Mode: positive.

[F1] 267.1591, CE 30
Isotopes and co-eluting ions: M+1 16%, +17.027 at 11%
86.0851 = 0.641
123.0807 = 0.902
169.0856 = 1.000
Ion formula C15H23O4+; adduct and structure open. Retention 0.1 min.
Peak assignments: 123.0807 C8H11O+; 169.0856 C9H13O3+ (C6H10O lost)

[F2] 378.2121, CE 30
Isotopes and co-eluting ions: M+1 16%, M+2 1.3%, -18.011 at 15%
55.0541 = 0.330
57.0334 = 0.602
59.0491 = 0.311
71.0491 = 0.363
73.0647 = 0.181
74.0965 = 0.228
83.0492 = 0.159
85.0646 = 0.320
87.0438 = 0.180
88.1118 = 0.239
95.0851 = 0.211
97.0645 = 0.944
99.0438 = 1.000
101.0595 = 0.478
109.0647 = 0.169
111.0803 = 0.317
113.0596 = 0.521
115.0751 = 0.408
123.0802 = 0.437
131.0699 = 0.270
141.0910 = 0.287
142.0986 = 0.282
Ion formula C17H32NO8+; adduct and structure open. Retention 0.1 min.
Peak assignments: 55.0541 C4H7+; 57.0334 C3H5O+; 59.0491 C3H7O+; 71.0491 C4H7O+; 73.0647 C4H9O+; 83.0492 C5H7O+; 85.0646 C5H9O+; 87.0438 C4H7O2+; 95.0851 C7H11+; 97.0645 C6H9O+; 99.0438 C5H7O2+; 101.0595 C5H9O2+; 109.0647 C7H9O+; 111.0803 C7H11O+; 113.0596 C6H9O2+; 115.0751 C6H11O2+; 123.0802 C8H11O+; 131.0699 C6H11O3+; 141.0910 C8H13O2+

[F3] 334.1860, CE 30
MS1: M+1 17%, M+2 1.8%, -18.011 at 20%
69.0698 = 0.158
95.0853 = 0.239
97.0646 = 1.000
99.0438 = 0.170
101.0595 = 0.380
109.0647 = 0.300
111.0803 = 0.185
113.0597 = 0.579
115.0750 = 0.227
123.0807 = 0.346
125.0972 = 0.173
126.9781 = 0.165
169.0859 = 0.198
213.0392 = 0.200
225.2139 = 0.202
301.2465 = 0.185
Ion formula C15H28NO7+; adduct and structure open. Retention 0.1 min.
Peak assignments: 69.0698 C5H9+; 95.0853 C7H11+; 97.0646 C6H9O+; 99.0438 C5H7O2+; 101.0595 C5H9O2+; 109.0647 C7H9O+; 111.0803 C7H11O+; 113.0597 C6H9O2+; 115.0750 C6H11O2+; 123.0807 C8H11O+; 169.0859 C9H13O3+

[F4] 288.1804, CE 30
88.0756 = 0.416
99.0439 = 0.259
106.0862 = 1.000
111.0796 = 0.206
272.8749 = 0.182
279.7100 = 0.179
Ion formula C14H26NO5+; adduct and structure open. Retention 0.3 min.
Peak assignments: 88.0756 C4H10NO+; 99.0439 C5H7O2+; 106.0862 C4H12NO2+; 111.0796 C7H11O+

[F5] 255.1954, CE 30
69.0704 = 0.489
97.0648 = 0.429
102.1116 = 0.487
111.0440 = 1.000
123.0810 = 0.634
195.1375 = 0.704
Ion formula C15H27O3+; adduct and structure open. Retention 0.3 min.
Peak assignments: 69.0704 C5H9+; 97.0648 C6H9O+; 111.0440 C6H7O2+; 123.0810 C8H11O+; 195.1375 C12H19O2+ (C3H8O lost)

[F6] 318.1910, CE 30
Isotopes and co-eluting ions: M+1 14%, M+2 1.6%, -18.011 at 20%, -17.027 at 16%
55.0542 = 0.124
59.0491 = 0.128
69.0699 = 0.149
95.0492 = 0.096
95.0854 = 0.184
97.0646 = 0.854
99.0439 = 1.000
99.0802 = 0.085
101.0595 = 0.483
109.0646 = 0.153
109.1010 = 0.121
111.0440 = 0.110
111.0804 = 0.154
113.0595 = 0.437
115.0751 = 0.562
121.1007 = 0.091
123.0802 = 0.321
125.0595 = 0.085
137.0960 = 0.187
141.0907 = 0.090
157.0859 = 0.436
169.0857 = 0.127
Ion formula C15H28NO6+; adduct and structure open. Retention 0.3 min.
Peak assignments: 55.0542 C4H7+; 59.0491 C3H7O+; 69.0699 C5H9+; 95.0492 C6H7O+; 95.0854 C7H11+; 97.0646 C6H9O+; 99.0439 C5H7O2+; 99.0802 C6H11O+; 101.0595 C5H9O2+; 109.0646 C7H9O+; 109.1010 C8H13+; 111.0440 C6H7O2+; 111.0804 C7H11O+; 113.0595 C6H9O2+; 115.0751 C6H11O2+; 121.1007 C9H13+; 123.0802 C8H11O+; 125.0595 C7H9O2+; 137.0960 C9H13O+; 141.0907 C8H13O2+; 157.0859 C8H13O3+; 169.0857 C9H13O3+

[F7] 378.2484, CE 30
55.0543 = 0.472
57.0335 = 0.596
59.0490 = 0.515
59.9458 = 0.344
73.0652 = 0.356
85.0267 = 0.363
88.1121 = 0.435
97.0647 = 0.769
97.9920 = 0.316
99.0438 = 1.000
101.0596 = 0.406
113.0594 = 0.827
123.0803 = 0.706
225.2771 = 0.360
Ion formula C18H36NO7+; adduct and structure open. Retention 0.5 min.
Peak assignments: 55.0543 C4H7+; 57.0335 C3H5O+; 59.0490 C3H7O+; 73.0652 C4H9O+; 97.0647 C6H9O+; 99.0438 C5H7O2+; 101.0596 C5H9O2+; 113.0594 C6H9O2+; 123.0803 C8H11O+

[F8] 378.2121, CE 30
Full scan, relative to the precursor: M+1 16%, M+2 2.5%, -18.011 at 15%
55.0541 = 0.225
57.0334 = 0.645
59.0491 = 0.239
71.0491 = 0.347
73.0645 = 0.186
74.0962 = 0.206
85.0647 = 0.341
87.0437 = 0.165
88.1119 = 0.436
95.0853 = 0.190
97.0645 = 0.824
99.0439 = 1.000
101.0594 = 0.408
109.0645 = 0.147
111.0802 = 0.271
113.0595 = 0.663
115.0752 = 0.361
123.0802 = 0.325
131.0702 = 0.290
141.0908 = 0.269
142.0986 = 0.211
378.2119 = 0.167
Ion formula C17H32NO8+; adduct and structure open. Retention 0.6 min.
Peak assignments: 55.0541 C4H7+; 57.0334 C3H5O+; 59.0491 C3H7O+; 71.0491 C4H7O+; 73.0645 C4H9O+; 85.0647 C5H9O+; 87.0437 C4H7O2+; 95.0853 C7H11+; 97.0645 C6H9O+; 99.0439 C5H7O2+; 101.0594 C5H9O2+; 109.0645 C7H9O+; 111.0802 C7H11O+; 113.0595 C6H9O2+; 115.0752 C6H11O2+; 123.0802 C8H11O+; 131.0702 C6H11O3+; 141.0908 C8H13O2+; 378.2119 C17H32NO8+ (precursor)

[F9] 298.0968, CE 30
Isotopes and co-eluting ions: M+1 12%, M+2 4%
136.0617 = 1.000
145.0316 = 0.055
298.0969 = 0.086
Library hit: 5'-methylthioadenosine; C11H15N5O3S; [M+H]+; CSCC1OC(n2cnc3c(N)ncnc32)C(O)C1O. Regioisomers cannot be ruled out by MS2. Compound class: Nucleosides, nucleotides, and analogues > 5-deoxyribonucleosides. Retention 0.6 min.
Peak assignments: 136.0617 C5H6N5+ protonated adenine; 145.0316 C6H9O2S+; 298.0969 C11H16N5O3S+ (precursor)

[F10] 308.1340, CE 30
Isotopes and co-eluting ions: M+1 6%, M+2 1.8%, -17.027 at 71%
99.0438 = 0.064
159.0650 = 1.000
C12H22NO8+; most likely C12H18O8 as [M+NH4]+. No structure assigned. Retention 0.7 min.
Ranked candidates for C12H18O8 [M+NH4]+: 2,3-diacetyloxypropyl 2-acetyloxypropanoate, CC(=O)OCC(COC(=O)C(C)OC(C)=O)OC(C)=O: 11%; 2-(3-acetyloxypropanoyloxy)ethyl 3-acetyloxypropanoate, CC(=O)OCCC(=O)OCCOC(=O)CCOC(C)=O: 8%; CC(=O)OCC(COC(C)=O)OC(=O)C(C)OC(C)=O (in silico): 3%; 5-(1,3-diacetyloxypropan-2-yloxy)-5-oxopentanoic acid, CC(=O)OCC(COC(C)=O)OC(=O)CCCC(=O)O: 3%; none of these: 75%
Peak assignments: 99.0438 C5H7O2+; 159.0650 C7H11O4+

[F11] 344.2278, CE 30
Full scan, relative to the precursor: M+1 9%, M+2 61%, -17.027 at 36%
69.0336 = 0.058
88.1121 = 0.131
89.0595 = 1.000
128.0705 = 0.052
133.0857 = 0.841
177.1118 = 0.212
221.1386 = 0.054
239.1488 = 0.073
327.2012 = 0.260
heptaethylene glycol, OCCOCCOCCOCCOCCOCCOCCO; C14H30O8, [M+NH4]+. No standard was run. Class: Organooxygen compounds. Retention 0.7 min.
Ranked candidates for C14H30O8 [M+NH4]+: heptaethylene glycol, OCCOCCOCCOCCOCCOCCOCCO: 94%; none of these: 6%
Peak assignments: 69.0336 C4H5O+; 89.0595 C4H9O2+ (*CCOCCO); 133.0857 C6H13O3+ (*CCOCCOCCO); 177.1118 C8H17O4+ (*CCOCCOCCOCCO); 239.1488 C10H23O6+ (*OCCOCCOCCOCCOCCO); 327.2012 C14H31O8+ (NH3 lost)

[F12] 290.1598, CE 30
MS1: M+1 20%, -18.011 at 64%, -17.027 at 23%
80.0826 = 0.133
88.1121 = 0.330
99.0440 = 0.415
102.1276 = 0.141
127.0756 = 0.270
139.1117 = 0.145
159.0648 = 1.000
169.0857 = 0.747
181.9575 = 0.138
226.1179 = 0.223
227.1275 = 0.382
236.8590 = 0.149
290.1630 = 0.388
Ion formula probably C13H24NO6+. Retention 0.7 min.
Peak assignments: 88.1121 C5H14N+; 99.0440 C5H7O2+; 102.1276 C6H16N+; 127.0756 C7H11O2+; 139.1117 C9H15O+; 159.0648 C7H11O4+; 169.0857 C9H13O3+; 227.1275 C12H19O4+ (CH5NO2 lost)

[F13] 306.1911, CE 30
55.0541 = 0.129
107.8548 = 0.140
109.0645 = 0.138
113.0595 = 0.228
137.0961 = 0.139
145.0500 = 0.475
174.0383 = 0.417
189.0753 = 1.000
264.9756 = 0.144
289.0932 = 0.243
Ion formula C14H28NO6+; adduct and structure open. Retention 0.7 min.
Peak assignments: 55.0541 C4H7+; 109.0645 C7H9O+; 113.0595 C6H9O2+; 137.0961 C9H13O+; 145.0500 C6H9O4+; 189.0753 C8H13O5+

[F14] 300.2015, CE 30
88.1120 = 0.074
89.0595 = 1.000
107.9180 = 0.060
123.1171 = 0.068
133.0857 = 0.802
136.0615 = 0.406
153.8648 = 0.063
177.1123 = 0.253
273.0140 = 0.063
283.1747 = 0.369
Hexaethylene glycol, OCCOCCOCCOCCOCCOCCO; C12H26O7, [M+NH4]+. No standard was run. Class: Organooxygen compounds. Retention 0.7 min.
Ranked candidates for C12H26O7 [M+NH4]+: Hexaethylene glycol, OCCOCCOCCOCCOCCOCCO: 91%; none of these: 9%
Peak assignments: 89.0595 C4H9O2+ (*CCOCCO); 123.1171 C9H15+; 133.0857 C6H13O3+ (*CCOCCOCCO); 283.1747 C12H27O7+ (NH3 lost)

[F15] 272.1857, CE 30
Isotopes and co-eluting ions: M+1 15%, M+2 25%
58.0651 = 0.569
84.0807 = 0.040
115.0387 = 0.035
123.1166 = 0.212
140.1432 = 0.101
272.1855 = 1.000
Ion formula C14H26NO4+; adduct and structure open. Class: Fatty Acyls. Retention 0.7 min.
Peak assignments: 58.0651 C3H8N+; 84.0807 C5H10N+; 115.0387 C5H7O3+; 123.1166 C9H15+; 140.1432 C9H18N+; 272.1855 C14H26NO4+ (precursor)

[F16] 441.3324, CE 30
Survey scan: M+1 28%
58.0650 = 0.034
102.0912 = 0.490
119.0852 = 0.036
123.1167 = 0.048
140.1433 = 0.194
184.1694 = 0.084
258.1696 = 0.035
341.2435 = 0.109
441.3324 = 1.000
Ion formula C24H45N2O5+; adduct and structure open. Class: Piperidines. Retention 0.7 min.
Peak assignments: 58.0650 C3H8N+; 102.0912 C5H12NO+; 119.0852 C9H11+; 123.1167 C9H15+; 140.1433 C9H18N+; 184.1694 C11H22NO+; 258.1696 C13H24NO4+; 341.2435 C18H33N2O4+; 441.3324 C24H45N2O5+ (precursor)

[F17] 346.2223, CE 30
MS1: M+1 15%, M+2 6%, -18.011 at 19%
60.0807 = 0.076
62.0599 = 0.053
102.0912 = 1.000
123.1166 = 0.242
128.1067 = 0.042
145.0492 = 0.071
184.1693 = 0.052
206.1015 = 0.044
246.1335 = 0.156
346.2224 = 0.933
Ion formula C17H32NO6+; adduct and structure open. Retention 0.8 min.
Peak assignments: 60.0807 C3H10N+; 62.0599 C2H8NO+; 102.0912 C5H12NO+; 123.1166 C9H15+; 128.1067 C7H14NO+; 145.0492 C6H9O4+; 184.1693 C11H22NO+; 206.1015 C8H16NO5+; 246.1335 C11H20NO5+; 346.2224 C17H32NO6+ (precursor)

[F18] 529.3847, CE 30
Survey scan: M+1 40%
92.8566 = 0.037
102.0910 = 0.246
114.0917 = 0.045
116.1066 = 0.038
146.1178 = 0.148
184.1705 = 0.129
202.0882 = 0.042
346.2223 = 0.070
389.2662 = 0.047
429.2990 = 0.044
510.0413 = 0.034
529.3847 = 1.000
Ion formula C28H53N2O7+; adduct and structure open. Retention 0.8 min.
Peak assignments: 102.0910 C5H12NO+; 114.0917 C6H12NO+; 116.1066 C6H14NO+; 146.1178 C7H16NO2+; 346.2223 C17H32NO6+; 429.2990 C27H41O4+; 529.3847 C28H53N2O7+ (precursor)

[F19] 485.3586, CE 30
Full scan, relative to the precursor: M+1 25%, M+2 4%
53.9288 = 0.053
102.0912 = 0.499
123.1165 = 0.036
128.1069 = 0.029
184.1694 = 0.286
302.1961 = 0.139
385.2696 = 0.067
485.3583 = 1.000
Ion formula C26H49N2O6+; adduct and structure open. Class: Piperidines. Retention 0.8 min.
Peak assignments: 102.0912 C5H12NO+; 123.1165 C9H15+; 128.1069 C7H14NO+; 184.1694 C11H22NO+; 302.1961 C15H28NO5+; 385.2696 C20H37N2O5+; 485.3583 C26H49N2O6+ (precursor)

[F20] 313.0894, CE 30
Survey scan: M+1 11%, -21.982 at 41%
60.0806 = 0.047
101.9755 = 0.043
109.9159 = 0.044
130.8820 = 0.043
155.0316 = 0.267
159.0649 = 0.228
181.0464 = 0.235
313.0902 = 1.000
C12H18NaO8+; most likely C12H18O8 as [M+Na]+. No structure assigned. Retention 0.8 min.
Ranked candidates for C12H18O8 [M+Na]+: COC(=O)CCC(=O)OCCOC(=O)CCC(=O)OC: 17%; 2-(2-acetyloxypropanoyloxy)ethyl 2-acetyloxypropanoate, CC(=O)OC(C)C(=O)OCCOC(=O)C(C)OC(C)=O: 11%; 2,3-diacetyloxypropyl 2-acetyloxypropanoate, CC(=O)OCC(COC(=O)C(C)OC(C)=O)OC(C)=O: 10%; 2-(3-acetyloxypropanoyloxy)ethyl 3-acetyloxypropanoate, CC(=O)OCCC(=O)OCCOC(=O)CCOC(C)=O: 9%; none of these: 53%
Peak assignments: 155.0316 C5H8NaO4+; 159.0649 C7H11O4+; 181.0464 C7H10NaO4+; 313.0902 C12H18NaO8+ (precursor)

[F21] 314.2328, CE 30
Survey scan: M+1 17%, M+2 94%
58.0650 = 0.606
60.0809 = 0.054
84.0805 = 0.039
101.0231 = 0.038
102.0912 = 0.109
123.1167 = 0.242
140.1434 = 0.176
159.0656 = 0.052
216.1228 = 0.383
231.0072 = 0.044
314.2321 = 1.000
Ion formula C17H32NO4+; adduct and structure open. Retention 0.8 min.
Peak assignments: 58.0650 C3H8N+; 60.0809 C3H10N+; 84.0805 C5H10N+; 101.0231 C4H5O3+; 102.0912 C5H12NO+; 123.1167 C9H15+; 140.1434 C9H18N+; 159.0656 C7H11O4+; 216.1228 C10H18NO4+ (C7H14 lost); 314.2321 C17H32NO4+ (precursor)

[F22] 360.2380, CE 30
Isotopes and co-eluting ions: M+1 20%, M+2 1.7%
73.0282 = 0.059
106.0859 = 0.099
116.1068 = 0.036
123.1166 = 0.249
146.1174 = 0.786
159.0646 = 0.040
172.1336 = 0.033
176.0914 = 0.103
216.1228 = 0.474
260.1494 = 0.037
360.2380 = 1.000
C18H34NO6+; most likely C18H33NO6 as [M+H]+. No structure assigned. Retention 0.8 min.
Ranked candidates for C18H33NO6 [M+H]+: COC(=O)CCC(=O)OC1CC(C)(C)N(OCC(C)(C)O)C(C)(C)C1: 34%; CC(C)(O)CON1C(C)(C)CC(OC(=O)CCCC(=O)O)CC1(C)C: 11%; none of these: 55%
Peak assignments: 73.0282 C3H5O2+; 106.0859 C4H12NO2+; 116.1068 C6H14NO+; 123.1166 C9H15+; 146.1174 C7H16NO2+; 159.0646 C7H11O4+; 172.1336 C9H18NO2+; 176.0914 C7H14NO4+; 216.1228 C10H18NO4+; 260.1494 C12H22NO5+; 360.2380 C18H34NO6+ (precursor)

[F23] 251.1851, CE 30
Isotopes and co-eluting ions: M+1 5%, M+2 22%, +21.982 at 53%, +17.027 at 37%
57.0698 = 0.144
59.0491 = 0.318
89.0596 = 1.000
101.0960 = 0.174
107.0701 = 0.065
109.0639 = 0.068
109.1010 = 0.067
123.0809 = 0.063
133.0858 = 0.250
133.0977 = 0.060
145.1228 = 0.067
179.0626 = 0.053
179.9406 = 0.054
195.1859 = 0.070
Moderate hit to Tetraethyleneglycol monobutyl ether, CCCCOCCOCCOCCOCCO; C12H26O5 as [M+H]+. The formula is firmer than the structure. Retention 0.8 min.
Peak assignments: 57.0698 C4H9+; 59.0491 C3H7O+; 89.0596 C4H9O2+; 101.0960 C6H13O+; 107.0701 C4H11O3+; 133.0858 C6H13O3+; 145.1228 C8H17O2+

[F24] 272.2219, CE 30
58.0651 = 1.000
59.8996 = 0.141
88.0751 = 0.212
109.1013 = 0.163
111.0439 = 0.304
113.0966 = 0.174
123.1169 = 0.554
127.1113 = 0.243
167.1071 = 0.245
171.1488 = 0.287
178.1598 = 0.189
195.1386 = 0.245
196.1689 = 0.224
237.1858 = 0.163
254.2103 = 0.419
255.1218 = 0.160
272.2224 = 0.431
Ion formula C15H30NO3+; adduct and structure open. Retention 0.9 min.
Peak assignments: 109.1013 C8H13+; 111.0439 C6H7O2+; 113.0966 C7H13O+; 123.1169 C9H15+; 127.1113 C8H15O+; 195.1386 C12H19O2+ (C3H11NO lost); 196.1689 C12H22NO+ (C3H8O2 lost); 254.2103 C15H28NO2+ (H2O lost); 272.2224 C15H30NO3+ (precursor)

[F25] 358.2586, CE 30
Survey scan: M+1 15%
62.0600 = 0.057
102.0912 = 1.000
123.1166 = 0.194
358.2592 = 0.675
Ion formula probably C19H36NO5+. Retention 0.9 min.
Ranked candidates for C19H35NO5 [M+H]+: CCCCOC(=O)CCC(=O)OC1CC(C)(C)N(CCO)C(C)(C)C1 (in silico): 12%; none of these: 88%
Peak assignments: 62.0600 C2H8NO+; 102.0912 C5H12NO+; 123.1166 C9H15+; 358.2592 C19H36NO5+ (precursor)

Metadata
Source: Caenorhabditis elegans
Mass spectrometer: Thermo Orbitrap ID-X Tribrid
Genotype: wild type
Medium: NGM plates with OP50, 51 mM NaCl
Method: positive mode lipidomics, C18
Time: day 1 adult
Material: whole worms (day 1 adults)
Run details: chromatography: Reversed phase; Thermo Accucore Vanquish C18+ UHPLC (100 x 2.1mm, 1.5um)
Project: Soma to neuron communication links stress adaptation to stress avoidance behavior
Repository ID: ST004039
